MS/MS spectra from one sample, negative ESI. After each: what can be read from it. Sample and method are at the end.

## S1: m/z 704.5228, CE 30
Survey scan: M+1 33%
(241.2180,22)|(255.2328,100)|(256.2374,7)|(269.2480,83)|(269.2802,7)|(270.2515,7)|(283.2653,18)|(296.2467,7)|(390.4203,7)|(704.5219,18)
Lipid PE 33:0 (C38H76NO8P, [M-H]-); chains and positions are not fixed. Observed at 14.9 min.
Annotated peaks: 241.2180: C15H29O2- | 255.2328: C16H31O2- | 269.2480: C17H33O2- | 704.5219: C38H75NO8P- (precursor)

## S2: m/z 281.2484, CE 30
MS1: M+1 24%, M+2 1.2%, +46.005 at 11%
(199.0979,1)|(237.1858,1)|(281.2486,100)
Ion formula C18H33O2-; adduct and structure open. Possibly formed in the source. Observed at 14.9 min.
Annotated peaks: 237.1858: C15H25O2- (C3H8 lost) | 281.2486: C18H33O2- (precursor)

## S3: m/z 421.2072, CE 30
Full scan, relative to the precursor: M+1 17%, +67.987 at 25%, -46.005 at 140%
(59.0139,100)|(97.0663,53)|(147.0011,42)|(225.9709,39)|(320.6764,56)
Ion formula C19H33O10-; adduct and structure open. Observed at 14.0 min.
Annotated peaks: 59.0139: C2H3O2- | 97.0663: C6H9O-

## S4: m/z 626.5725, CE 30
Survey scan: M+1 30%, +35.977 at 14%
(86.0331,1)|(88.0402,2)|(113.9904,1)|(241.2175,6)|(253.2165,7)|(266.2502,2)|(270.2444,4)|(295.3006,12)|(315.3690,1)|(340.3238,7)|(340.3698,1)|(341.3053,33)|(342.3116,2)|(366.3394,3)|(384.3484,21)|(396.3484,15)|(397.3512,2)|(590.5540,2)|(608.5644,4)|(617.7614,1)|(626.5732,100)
Ion C38H76NO5-, likely [M-H]- of C38H77NO5; structure open. Likely class: Sphingolipids. Observed at 15.9 min.
Annotated peaks: 88.0402: C3H6NO2- | 241.2175: C15H29O2- | 253.2165: C16H29O2- | 270.2444: C16H32NO2- | 295.3006: C20H39O- | 341.3053: C21H41O3- | 384.3484: C23H46NO3- | 396.3484: C24H46NO3- | 626.5732: C38H76NO5- (precursor)

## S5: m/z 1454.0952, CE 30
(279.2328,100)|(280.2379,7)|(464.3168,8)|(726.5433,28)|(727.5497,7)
Ion formula C82H155N2O14P2-; adduct and structure open. Likely class: Glycerophospholipids. This ion alone may not settle the call. Observed at 15.5 min.
Annotated peaks: 279.2328: C18H31O2- | 464.3168: C30H42NO3-

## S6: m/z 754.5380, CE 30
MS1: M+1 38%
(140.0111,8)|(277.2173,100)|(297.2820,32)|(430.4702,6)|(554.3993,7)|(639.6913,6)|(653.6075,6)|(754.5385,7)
Ion C42H77NO8P-, likely [M-H]- of C42H78NO8P; structure open. Likely class: Glycerophospholipids. Observed at 14.5 min.
Annotated peaks: 140.0111: C2H7NO4P- | 277.2173: C18H29O2- | 554.3993: C31H57NO5P- | 754.5385: C42H77NO8P- (precursor)

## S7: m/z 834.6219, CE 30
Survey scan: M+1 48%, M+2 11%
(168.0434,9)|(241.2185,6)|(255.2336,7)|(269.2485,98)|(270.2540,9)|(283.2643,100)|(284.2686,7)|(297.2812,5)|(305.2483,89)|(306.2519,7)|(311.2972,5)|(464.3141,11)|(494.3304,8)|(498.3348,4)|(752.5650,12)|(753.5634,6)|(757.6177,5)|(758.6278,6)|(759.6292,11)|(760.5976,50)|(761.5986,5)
Lipid PC 35:0 (C43H86NO8P, [M+CH3COO]-); chains and positions are not fixed. Observed at 15.8 min.
Annotated peaks: 168.0434: C4H11NO4P- | 255.2336: C16H31O2- | 269.2485: C17H33O2- | 283.2643: C18H35O2- | 305.2483: C20H33O2- | 464.3141: C23H47NO6P- | 753.5634: C40H82O10P- (C5H7N lost) | 759.6292: C44H88O7P- (CHNO3 lost)

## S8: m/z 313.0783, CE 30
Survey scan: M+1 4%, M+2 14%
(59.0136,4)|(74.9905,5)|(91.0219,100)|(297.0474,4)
Best formula C11H22O6S2 as [M-H]-; not identified further. Observed at 16.6 min.
Annotated peaks: 59.0136: C2H3O2- | 74.9905: C2H3OS- | 91.0219: C3H7OS- | 297.0474: C10H17O6S2- (CH4 lost)

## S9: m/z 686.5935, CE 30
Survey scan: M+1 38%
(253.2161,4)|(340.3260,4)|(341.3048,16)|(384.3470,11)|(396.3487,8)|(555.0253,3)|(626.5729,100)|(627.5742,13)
Ion C40H80NO7-, likely [M+CH3COO]- of C38H77NO5; structure open. Likely class: Sphingolipids. Observed at 15.9 min.
Annotated peaks: 396.3487: C24H46NO3- | 626.5729: C38H76NO5- (C2H4O2 lost)

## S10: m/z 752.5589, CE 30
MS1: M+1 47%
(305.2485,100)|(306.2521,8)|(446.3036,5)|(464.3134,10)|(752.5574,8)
Ion C43H79NO7P-, likely [M-H]- of C43H80NO7P; structure open. Likely class: Glycerophospholipids. Observed at 16.0 min.
Annotated peaks: 305.2485: C20H33O2- | 446.3036: C23H45NO5P- | 464.3134: C23H47NO6P- | 752.5574: C43H79NO7P- (precursor)

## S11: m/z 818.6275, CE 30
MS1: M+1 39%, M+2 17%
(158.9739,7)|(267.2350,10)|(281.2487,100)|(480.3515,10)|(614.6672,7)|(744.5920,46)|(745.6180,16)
Ion formula C45H89NO9P-; adduct and structure open. Likely class: Glycerophospholipids. Observed at 15.6 min.
Annotated peaks: 281.2487: C18H33O2- | 744.5920: C42H83NO7P- (C3H6O2 lost)

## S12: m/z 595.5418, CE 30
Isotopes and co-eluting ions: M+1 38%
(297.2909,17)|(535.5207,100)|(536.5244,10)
Ion C36H71N2O4-, likely [M+CH3COO]- of C34H68N2O2; structure open. Likely class: Fatty Acyls. Observed at 15.0 min.
Possible structures for C34H68N2O2 [M+CH3COO]- (probability): N-[2-(hexadecanoylamino)ethyl]hexadecanamide, CCCCCCCCCCCCCCCC(=O)NCCNC(=O)CCCCCCCCCCCCCCC (0.50) | N-[4-(tetradecanoylamino)butyl]hexadecanamide, CCCCCCCCCCCCCCCC(=O)NCCCCNC(=O)CCCCCCCCCCCCC (0.05) | something else (0.45)
Annotated peaks: 297.2909: C18H37N2O- | 535.5207: C34H67N2O2- (C2H4O2 lost)

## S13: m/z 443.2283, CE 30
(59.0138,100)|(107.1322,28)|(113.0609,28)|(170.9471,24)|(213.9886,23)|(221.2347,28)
Ion formula C22H35O9-; adduct and structure open. This ion alone may not settle the call. Observed at 16.6 min.
Annotated peaks: 59.0138: C2H3O2- | 113.0609: C6H9O2-

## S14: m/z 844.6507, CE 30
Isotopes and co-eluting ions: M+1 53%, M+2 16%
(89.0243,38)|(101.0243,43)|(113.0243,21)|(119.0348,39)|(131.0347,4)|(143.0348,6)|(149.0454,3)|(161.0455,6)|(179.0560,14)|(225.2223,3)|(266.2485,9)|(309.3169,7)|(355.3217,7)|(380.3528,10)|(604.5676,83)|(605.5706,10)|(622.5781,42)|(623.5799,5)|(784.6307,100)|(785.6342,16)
Ion C47H90NO11-, likely [M+CH3COO]- of C45H87NO9; structure open. Observed at 16.1 min.
Annotated peaks: 89.0243: C3H5O3- | 101.0243: C4H5O3- | 113.0243: C5H5O3- | 119.0348: C4H7O4- | 143.0348: C6H7O4- | 161.0455: C6H9O5- | 179.0560: C6H11O6- | 266.2485: C17H32NO- | 309.3169: C21H41O- | 355.3217: C22H43O3- | 380.3528: C24H46NO2- | 604.5676: C39H74NO3- | 622.5781: C39H76NO4- | 784.6307: C45H86NO9- (C2H4O2 lost)

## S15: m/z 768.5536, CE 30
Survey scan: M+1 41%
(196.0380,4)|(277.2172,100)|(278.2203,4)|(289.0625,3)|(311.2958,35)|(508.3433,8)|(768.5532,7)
Head-group and chain ions give phosphatidylethanolamine: PE 18:3_20:0, C43H80NO8P, [M-H]-. Observed at 15.5 min.
Annotated peaks: 277.2172: C18H29O2- | 311.2958: C20H39O2- | 768.5532: C43H79NO8P- (precursor)

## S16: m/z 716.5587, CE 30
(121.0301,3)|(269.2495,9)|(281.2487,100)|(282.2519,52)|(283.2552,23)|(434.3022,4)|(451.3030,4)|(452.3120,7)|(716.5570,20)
Ion C40H79NO7P-, likely [M-H]- of C40H80NO7P; structure open. Likely class: Glycerophospholipids. Observed at 15.8 min.
Annotated peaks: 269.2495: C17H33O2- | 281.2487: C18H33O2- | 716.5570: C40H79NO7P- (precursor)

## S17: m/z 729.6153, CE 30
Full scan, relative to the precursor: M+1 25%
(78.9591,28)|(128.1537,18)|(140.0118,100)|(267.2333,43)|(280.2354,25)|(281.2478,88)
The ion is best explained as C43H86O6P-. Observed at 16.1 min.
Annotated peaks: 78.9591: O3P- | 267.2333: C17H31O2- | 281.2478: C18H33O2-

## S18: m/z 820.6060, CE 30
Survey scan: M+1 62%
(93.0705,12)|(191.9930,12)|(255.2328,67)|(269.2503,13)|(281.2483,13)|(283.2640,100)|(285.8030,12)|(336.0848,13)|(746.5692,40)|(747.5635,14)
Level 3: PC 16:0_18:0 | C42H84NO8P | [M+CH3COO]-. The spectrum gives chain length, not branching or attachment site. Observed at 15.4 min.
Annotated peaks: 93.0705: C7H9- | 255.2328: C16H31O2- | 281.2483: C18H33O2- | 283.2640: C18H35O2- | 336.0848: C12H19NO8P- | 746.5692: C41H81NO8P- (C3H6O2 lost)

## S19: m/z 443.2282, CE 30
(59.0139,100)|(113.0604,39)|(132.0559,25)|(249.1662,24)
Ion formula C22H35O9-; adduct and structure open. This ion alone may not settle the call. Observed at 14.5 min.
Annotated peaks: 59.0139: C2H3O2- | 113.0604: C6H9O2-

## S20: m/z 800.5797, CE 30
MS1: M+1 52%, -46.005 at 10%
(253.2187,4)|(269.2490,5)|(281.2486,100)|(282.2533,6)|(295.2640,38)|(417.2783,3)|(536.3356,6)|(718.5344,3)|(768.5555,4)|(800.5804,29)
Ion formula C44H83NO9P-; adduct and structure open. Likely class: Glycerophospholipids. Observed at 15.4 min.
Annotated peaks: 269.2490: C17H33O2- | 281.2486: C18H33O2- | 295.2640: C19H35O2- | 536.3356: C26H51NO8P- | 800.5804: C44H83NO9P- (precursor)

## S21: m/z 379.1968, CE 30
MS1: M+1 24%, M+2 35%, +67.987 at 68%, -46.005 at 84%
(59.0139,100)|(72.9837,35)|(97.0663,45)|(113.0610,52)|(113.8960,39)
Ion formula C17H31O9-; adduct and structure open. Observed at 12.8 min.
Annotated peaks: 59.0139: C2H3O2- | 97.0663: C6H9O- | 113.0610: C6H9O2-

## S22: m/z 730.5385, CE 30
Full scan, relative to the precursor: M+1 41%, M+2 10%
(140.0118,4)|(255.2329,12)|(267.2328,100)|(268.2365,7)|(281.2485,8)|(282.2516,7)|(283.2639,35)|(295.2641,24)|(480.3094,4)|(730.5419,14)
[M-H]- of PE 35:1, C40H78NO8P (rule-based lipid annotation). Observed at 15.3 min.
Annotated peaks: 140.0118: C2H7NO4P- | 255.2329: C16H31O2- | 267.2328: C17H31O2- | 281.2485: C18H33O2- | 283.2639: C18H35O2- | 295.2641: C19H35O2- | 480.3094: C23H47NO7P- | 730.5419: C40H77NO8P- (precursor)

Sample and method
Species: Caenorhabditis elegans
Mass spectrometer: Thermo Orbitrap ID-X Tribrid
This injection: material: whole worms (day 1 adults); genotype: osm-8(dr170) mutant; method: negative mode lipidomics, C18; medium: NGM plates with OP50, 51 mM NaCl; time: day 1 adult; chromatography: Reversed phase; Thermo Accucore Vanquish C18+ UHPLC (100 x 2.1mm, 1.5um)
Project: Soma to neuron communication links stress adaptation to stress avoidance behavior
